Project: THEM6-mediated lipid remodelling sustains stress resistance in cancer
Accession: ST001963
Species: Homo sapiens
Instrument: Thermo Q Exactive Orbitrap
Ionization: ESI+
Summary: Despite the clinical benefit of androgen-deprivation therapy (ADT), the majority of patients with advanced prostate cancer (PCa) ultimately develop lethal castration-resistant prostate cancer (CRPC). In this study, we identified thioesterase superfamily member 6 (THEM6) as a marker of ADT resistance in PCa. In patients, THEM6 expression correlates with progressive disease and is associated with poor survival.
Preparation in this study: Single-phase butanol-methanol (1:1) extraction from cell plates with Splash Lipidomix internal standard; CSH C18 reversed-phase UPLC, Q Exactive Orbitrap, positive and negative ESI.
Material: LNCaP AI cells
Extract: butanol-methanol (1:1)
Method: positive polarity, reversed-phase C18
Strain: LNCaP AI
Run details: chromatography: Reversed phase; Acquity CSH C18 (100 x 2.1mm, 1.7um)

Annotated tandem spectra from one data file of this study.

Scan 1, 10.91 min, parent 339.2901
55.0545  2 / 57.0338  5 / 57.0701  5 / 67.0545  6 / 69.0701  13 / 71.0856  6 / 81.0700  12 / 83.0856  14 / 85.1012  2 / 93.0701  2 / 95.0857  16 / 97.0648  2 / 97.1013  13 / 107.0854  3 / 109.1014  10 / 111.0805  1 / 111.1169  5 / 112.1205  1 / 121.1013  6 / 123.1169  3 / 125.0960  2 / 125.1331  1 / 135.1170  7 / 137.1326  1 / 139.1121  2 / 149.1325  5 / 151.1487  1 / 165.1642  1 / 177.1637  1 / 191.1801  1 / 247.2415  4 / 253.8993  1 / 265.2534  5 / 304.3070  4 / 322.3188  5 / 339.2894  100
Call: Composition C21H39O3+; not identified further. Likely class: Glycerolipids. Possibly formed in the source.
Fragment ions: m/z 55.0545 C4H7+; m/z 57.0338 C3H5O+; m/z 57.0701 C4H9+; m/z 67.0545 C5H7+; m/z 69.0701 C5H9+; m/z 71.0856 C5H11+; m/z 81.0700 C6H9+; m/z 83.0856 C6H11+; m/z 85.1012 C6H13+; m/z 93.0701 C7H9+; m/z 95.0857 C7H11+; m/z 97.0648 C6H9O+; m/z 97.1013 C7H13+; m/z 107.0854 C8H11+; m/z 109.1014 C8H13+; m/z 111.0805 C7H11O+; m/z 111.1169 C8H15+; m/z 121.1013 C9H13+; m/z 123.1169 C9H15+; m/z 125.0960 C8H13O+; m/z 125.1331 C9H17+; m/z 135.1170 C10H15+; m/z 137.1326 C10H17+; m/z 139.1121 C9H15O+; m/z 149.1325 C11H17+ loss of C10H22O3; m/z 151.1487 C11H19+ loss of C10H20O3; m/z 165.1642 C12H21+ loss of C9H18O3; m/z 177.1637 C13H21+ loss of C8H18O3; m/z 191.1801 C14H23+ loss of C7H16O3; m/z 247.2415 C18H31+ loss of C3H8O3; m/z 265.2534 C18H33O+ loss of C3H6O2; m/z 339.2894 C21H39O3+ (precursor)

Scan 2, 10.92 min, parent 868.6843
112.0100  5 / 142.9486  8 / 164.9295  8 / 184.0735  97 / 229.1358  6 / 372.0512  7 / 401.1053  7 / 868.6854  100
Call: Level 3: PC 42:3 | C50H94NO8P | [M+H]+.
Fragment ions: m/z 184.0735 C5H15NO4P+; m/z 868.6854 C50H95NO8P+ (precursor)

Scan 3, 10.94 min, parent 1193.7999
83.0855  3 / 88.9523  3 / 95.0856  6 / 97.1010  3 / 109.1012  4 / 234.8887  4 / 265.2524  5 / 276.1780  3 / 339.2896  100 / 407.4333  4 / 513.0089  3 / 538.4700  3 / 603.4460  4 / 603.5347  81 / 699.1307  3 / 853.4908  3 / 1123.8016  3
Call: Not annotated.
